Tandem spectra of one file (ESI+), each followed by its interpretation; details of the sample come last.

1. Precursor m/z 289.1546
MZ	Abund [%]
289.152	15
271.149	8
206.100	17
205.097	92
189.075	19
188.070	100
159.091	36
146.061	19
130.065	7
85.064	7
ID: Level 3: C16H20N2O3 | [M+H]+ | Trp-C5:0 or isomer | CCCCC(=O)NC(Cc1c[nH]c2ccccc12)C(=O)O. Observed at 227 s.

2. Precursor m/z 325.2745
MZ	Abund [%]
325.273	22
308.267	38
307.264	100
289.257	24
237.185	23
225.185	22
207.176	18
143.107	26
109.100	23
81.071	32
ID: Composition C20H37O3+; not identified further. Observed at 363 s.

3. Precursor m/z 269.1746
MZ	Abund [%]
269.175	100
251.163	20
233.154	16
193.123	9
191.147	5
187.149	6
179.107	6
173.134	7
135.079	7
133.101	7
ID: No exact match. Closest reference: 14-Hydroxy-Parthenolide, C=C1C(=O)OC2C1CCC(CO)=CCCC1(C)OC21 ([M+H]+ 265.1434), shifted by +4.0313 (+H4). Likely C15H24O4, observed as [M+H]+. The formula is firmer than the structure. Observed at 145 s.

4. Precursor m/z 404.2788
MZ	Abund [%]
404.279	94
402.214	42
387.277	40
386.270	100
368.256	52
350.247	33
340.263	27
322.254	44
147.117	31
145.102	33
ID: Composition C24H38NO4+; not identified further. Observed at 292 s.

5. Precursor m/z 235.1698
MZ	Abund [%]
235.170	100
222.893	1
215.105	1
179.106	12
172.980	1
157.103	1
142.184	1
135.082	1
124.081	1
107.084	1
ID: Ion C15H23O2+, likely [M+H]+ of C15H22O2; structure open. Observed at 350 s.
Candidates for C15H22O2 [M+H]+, with the chance of each: heptyl 2-methylbenzoate, CCCCCCCOC(=O)c1ccccc1C, p=0.18 | something else, p=0.82

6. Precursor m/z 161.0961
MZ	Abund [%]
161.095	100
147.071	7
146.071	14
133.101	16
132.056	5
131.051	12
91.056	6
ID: Composition C11H13O+; not identified further. Observed at 362 s.
Candidates for C11H14O2 [M+H-H2O]+, with the chance of each: 4-tert-Butylbenzoic acid, CC(C)(C)c1ccc(C(=O)O)cc1, p=0.30 | something else, p=0.70

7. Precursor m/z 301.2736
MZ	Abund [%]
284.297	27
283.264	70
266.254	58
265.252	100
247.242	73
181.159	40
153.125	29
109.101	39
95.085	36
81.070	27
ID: Composition C18H37O3+; not identified further. Observed at 388 s.
Candidates for C18H36O3 [M+H]+, with the chance of each: 3-hydroxyoctadecanoate, CCCCCCCCCCCCCCCC(O)CC(=O)O, p=0.09 | 10(S)-Hydroxyoctadecanoic acid, CCCCCCCCC(O)CCCCCCCCC(=O)O, p=0.07 | 9-hydroxy-octadecanoate, CCCCCCCCCC(O)CCCCCCCC(=O)O, p=0.03 | something else, p=0.81

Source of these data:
Organism: Homo sapiens
Mass spectrometer: maXis
Study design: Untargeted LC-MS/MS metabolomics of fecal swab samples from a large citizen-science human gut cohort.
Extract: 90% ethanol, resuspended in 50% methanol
Clinical group: healthy
Material: feces
Dataset: AmericanGut3K dataset
Repository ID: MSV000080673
